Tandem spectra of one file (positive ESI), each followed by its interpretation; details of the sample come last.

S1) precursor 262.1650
'81.0701' '4' / '101.0598' '42' C5H9O2+ / '109.0650' '36' C7H9O+ / '111.0442' '5' C6H7O2+ / '121.1014' '5' / '123.0807' '13' / '167.1069' '3' / '169.0861' '100' C9H13O3+ loss of C3H11NO2 / '170.0894' '11' / '227.1279' '9' C12H19O4+ loss of H2O + NH3
What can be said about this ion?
Ion C12H24NO5+, likely [M+NH4]+ of C12H20O5; structure open. It comes off at 139 s.

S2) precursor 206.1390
'59.0496' '76' C3H7O+ / '95.0856' '46' C7H11+ / '97.0649' '32' C6H9O+ / '99.0805' '100' C6H11O+ / '101.0598' '90' C5H9O2+ / '102.0633' '12' / '123.0807' '49' / '162.0552' '23' / '171.1019' '15' C9H15O3+ loss of H2O + NH3 / '189.1126' '13' C9H17O4+ loss of NH3
What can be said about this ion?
Ion C9H20NO4+, likely [M+NH4]+ of C9H16O4; structure open. It comes off at 132 s.

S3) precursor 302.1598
'101.0599' '59' C5H9O2+ / '103.0391' '64' C4H7O3+ / '109.0650' '40' C7H9O+ / '121.1014' '44' / '127.0757' '98' C7H11O2+ / '130.0655' '44' / '139.1122' '62' C9H15O+ / '169.0861' '100' C9H13O3+ / '183.1020' '77' C10H15O3+ / '185.1174' '44' C10H17O3+
Annotation?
Best ion formula, uncertain: C14H24NO6+. It comes off at 138 s.

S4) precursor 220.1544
'97.0649' '20' C6H9O+ / '101.0598' '76' C5H9O2+ / '111.0442' '28' C6H7O2+ / '115.0755' '23' C6H11O2+ / '121.1014' '23' / '127.0756' '100' C7H11O2+ loss of C3H11NO2 / '139.1121' '46' C9H15O+ loss of CH7NO3 / '157.1224' '15' C9H17O2+ loss of CH5NO2 / '167.1068' '31' C10H15O2+ loss of 2 H2O + NH3 / '185.1176' '34' C10H17O3+ loss of H2O + NH3
What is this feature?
Ion C10H22NO4+, likely [M+NH4]+ of C10H18O4; structure open. It comes off at 129 s.

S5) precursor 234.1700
'97.1013' '100' C7H13+ / '103.0391' '70' C4H7O3+ / '111.0443' '34' C6H7O2+ / '111.0806' '58' C7H11O+ / '123.0807' '42' / '125.0964' '41' C8H13O+ / '141.0913' '55' C8H13O2+ loss of C3H11NO2 / '153.0912' '56' C9H13O2+ loss of C2H11NO2 / '171.1017' '80' C9H15O3+ loss of C2H9NO / '199.0970' '72'
Which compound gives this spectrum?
Ion C11H24NO4+, likely [M+NH4]+ of C11H20O4; structure open. It comes off at 131 s.

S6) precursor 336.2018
'97.0649' '16' C6H9O+ / '101.0598' '100' C5H9O2+ / '109.0650' '34' C7H9O+ / '111.0442' '25' C6H7O2+ / '115.0755' '24' C6H11O2+ / '123.0807' '41' / '125.0600' '20' C7H9O2+ / '127.0756' '13' C7H11O2+ / '139.0757' '25' C8H11O2+ / '169.0861' '49' C9H13O3+
What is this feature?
Ion C15H30NO7+, likely [M+NH4]+ of C15H26O7; structure open. It comes off at 130 s.

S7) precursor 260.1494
'95.0856' '34' C7H11+ / '97.0649' '46' C6H9O+ / '101.0598' '47' C5H9O2+ / '109.0650' '61' C7H9O+ / '109.1014' '48' C8H13+ / '123.0807' '32' / '137.0965' '53' / '165.0912' '26' C10H13O2+ loss of C2H9NO3 / '169.0861' '100' C9H13O3+ loss of C3H9NO2 / '179.1069' '23' C11H15O2+ loss of CH7NO3
Annotation?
Composition C12H22NO5+; not identified further. It comes off at 128 s.

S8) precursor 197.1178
'95.0855' '45' C7H11+ / '97.0649' '54' C6H9O+ / '109.1015' '39' C8H13+ loss of C3H4O3 / '123.0807' '43' / '125.0027' '30' / '133.1016' '55' C10H13+ loss of CH2O2 + H2O / '137.0965' '100' / '139.0758' '77' C8H11O2+ loss of C3H6O / '179.1070' '33' C11H15O2+ loss of H2O / '197.1177' '28' precursor
Annotation?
Composition C11H17O3+; not identified further. It comes off at 127 s.

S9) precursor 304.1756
'101.0598' '51' C5H9O2+ / '103.0391' '43' C4H7O3+ / '109.0650' '37' C7H9O+ / '127.0757' '84' C7H11O2+ / '139.1122' '39' C9H15O+ / '165.0912' '29' C10H13O2+ / '167.1069' '31' C10H15O2+ / '169.0861' '100' C9H13O3+ / '185.1177' '53' C10H17O3+ / '287.1493' '25' C14H23O6+ loss of NH3
Annotation?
Composition C14H26NO6+; not identified further. It comes off at 134 s.

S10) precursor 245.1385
'81.0701' '11' C6H9+ / '101.0599' '50' C5H9O2+ / '109.0650' '69' C7H9O+ / '111.0443' '19' C6H7O2+ / '121.1014' '26' / '123.0807' '46' / '153.0548' '30' / '169.0861' '100' C9H13O3+ loss of C3H8O2 / '183.1020' '25' C10H15O3+ loss of C2H6O2 / '211.0967' '13' C11H15O4+ loss of CH6O
What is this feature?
Composition C12H21O5+; not identified further. It comes off at 133 s.

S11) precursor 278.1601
'57.0340' '29' C3H5O+ / '69.0702' '9' C5H9+ / '97.0649' '53' C6H9O+ / '99.0441' '9' C5H7O2+ / '101.0598' '13' C5H9O2+ / '109.0650' '7' C7H9O+ / '115.0756' '100' C6H11O2+ / '116.0789' '7' / '125.0600' '7' C7H9O2+ / '169.0861' '8' C9H13O3+
Which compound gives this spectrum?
Ion C12H24NO6+, likely [M+NH4]+ of C12H20O6; structure open. It comes off at 134 s.

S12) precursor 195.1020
'89.0598' '34' / '107.0857' '55' C8H11+ loss of C3H4O3 / '109.0650' '100' C7H9O+ loss of C4H6O2 / '123.0807' '38' / '135.0807' '28' C9H11O+ loss of C2H4O2 / '137.0600' '35' C8H9O2+ loss of C3H6O / '149.0963' '42' C10H13O+ loss of CH2O2 / '153.0912' '40' C9H13O2+ loss of C2H2O / '177.0913' '23' C11H13O2+ loss of H2O / '195.1022' '28' precursor
What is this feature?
Composition C11H15O3+; not identified further. It comes off at 137 s.

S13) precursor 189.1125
'59.0496' '100' C3H7O+ / '71.0495' '14' C4H7O+ / '95.0856' '51' C7H11+ loss of C2H6O4 / '97.0649' '31' C6H9O+ loss of C3H8O3 / '99.0806' '40' C6H11O+ loss of C3H6O3 / '101.0598' '66' C5H9O2+ loss of C4H8O2 / '111.0807' '10' C7H11O+ loss of C2H6O3 / '123.0809' '14' / '127.0757' '10' C7H11O2+ loss of C2H6O2 / '131.0707' '12' C6H11O3+ loss of C3H6O
Best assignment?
Composition C9H17O4+; not identified further. It comes off at 131 s.
Candidates for C9H16O4 [M+H]+, with the chance of each: 1-hydroperoxy-4,4-dimethyl-2,3-dioxabicyclo[3.3.1]nonane, CC1(C)OOC2(OO)CCCC1C2, p=10%; other, p=90%

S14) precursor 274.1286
'101.0598' '100' C5H9O2+ / '111.0442' '37' C6H7O2+ / '139.0757' '29' C8H11O2+ / '151.0756' '9' C9H11O2+ / '153.0548' '9' C8H9O3+ / '181.0862' '14' C10H13O3+ loss of C2H7NO3 / '199.0970' '11' C10H15O4+ loss of C2H5NO2 / '203.0708' '9' C12H11O3+ loss of H9NO3 / '239.0915' '69' C12H15O5+ loss of H2O + NH3 / '240.0948' '11'
Identity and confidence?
Composition C12H20NO6+; not identified further. It comes off at 135 s.

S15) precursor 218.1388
'95.0856' '45' C7H11+ / '97.0649' '26' C6H9O+ / '101.0599' '38' C5H9O2+ / '113.0963' '35' C7H13O+ / '123.0807' '27' / '127.0757' '45' C7H11O2+ loss of C3H9NO2 / '155.1069' '45' C9H15O2+ loss of CH5NO2 / '165.0912' '100' C10H13O2+ loss of 2 H2O + NH3 / '183.1020' '44' C10H15O3+ loss of H2O + NH3 / '201.1127' '36' C10H17O4+ loss of NH3
What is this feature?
Composition C10H20NO4+; not identified further. It comes off at 133 s.

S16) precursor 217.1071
'97.0649' '33' C6H9O+ / '109.1013' '37' C8H13+ / '111.0442' '100' C6H7O2+ / '111.0806' '67' C7H11O+ / '113.0598' '36' C6H9O2+ / '125.0964' '67' C8H13O+ loss of C2H4O4 / '135.0808' '35' C9H11O+ loss of CH6O4 / '153.0912' '61' C9H13O2+ loss of CH2O2 + H2O / '171.1018' '31' C9H15O3+ loss of CH2O2 / '181.0861' '44' C10H13O3+ loss of 2 H2O
Annotation?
Composition C10H17O5+; not identified further. It comes off at 136 s.

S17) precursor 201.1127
'95.0856' '83' C7H11+ / '97.0649' '87' C6H9O+ / '115.0756' '64' C6H11O2+ loss of C4H6O2 / '123.0807' '100' / '125.0601' '35' C7H9O2+ loss of C3H8O2 / '137.0965' '33' / '147.0807' '38' C10H11O+ loss of 3 H2O / '165.0913' '88' C10H13O2+ loss of 2 H2O / '183.1018' '43' C10H15O3+ loss of H2O / '185.0813' '42' C9H13O4+ loss of CH4
What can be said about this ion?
Composition C10H17O4+; not identified further. Co-elutes with S15, which gives this ion as a fragment: possibly formed in the source. It comes off at 131 s.

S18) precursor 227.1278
'100.1121' '30' / '109.0650' '42' C7H9O+ / '111.0442' '25' C6H7O2+ / '121.1014' '27' / '123.0807' '100' / '131.0706' '26' C6H11O3+ loss of C6H8O / '149.0963' '25' C10H13O+ loss of C2H6O3 / '151.0756' '32' C9H11O2+ loss of C3H8O2 / '169.0861' '37' C9H13O3+ loss of C3H6O / '193.0863' '40' C11H13O3+ loss of CH6O
Which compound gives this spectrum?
Precursor ion composition C12H19O4+; no structure assigned. It comes off at 137 s.

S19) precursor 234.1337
'111.0442' '54' C6H7O2+ / '111.0806' '61' C7H11O+ / '113.0599' '26' C6H9O2+ / '125.0964' '55' C8H13O+ / '129.0912' '16' C7H13O2+ / '143.1070' '17' C8H15O2+ loss of C2H5NO3 / '153.0912' '60' C9H13O2+ loss of CH7NO3 / '171.1018' '87' C9H15O3+ loss of CH5NO2 / '181.0862' '38' C10H13O3+ loss of 2 H2O + NH3 / '199.0970' '100' C10H15O4+ loss of H2O + NH3
Identity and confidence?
Composition C10H20NO5+; not identified further. It comes off at 134 s.

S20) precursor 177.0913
'88.0217' '20' / '93.0700' '12' C7H9+ loss of C4H4O2 / '105.0700' '12' C8H9+ loss of C3H4O2 / '107.0856' '16' C8H11+ loss of C3H2O2 / '121.1014' '22' / '128.9511' '30' / '131.0858' '22' C10H11+ loss of CH2O2 / '137.0966' '14' / '149.0964' '100' C10H13O+ loss of CO / '177.0914' '53' precursor
What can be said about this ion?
Composition C11H13O2+; not identified further. It comes off at 139 s.

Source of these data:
Sample origin: Mus musculus
Acquired on: Q Exactive
Study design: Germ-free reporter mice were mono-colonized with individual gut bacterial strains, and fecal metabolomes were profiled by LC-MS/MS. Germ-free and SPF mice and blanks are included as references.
Material: feces
Treatment: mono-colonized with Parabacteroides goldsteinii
Title: Mono-Colonized GF Reporter Mice
Repository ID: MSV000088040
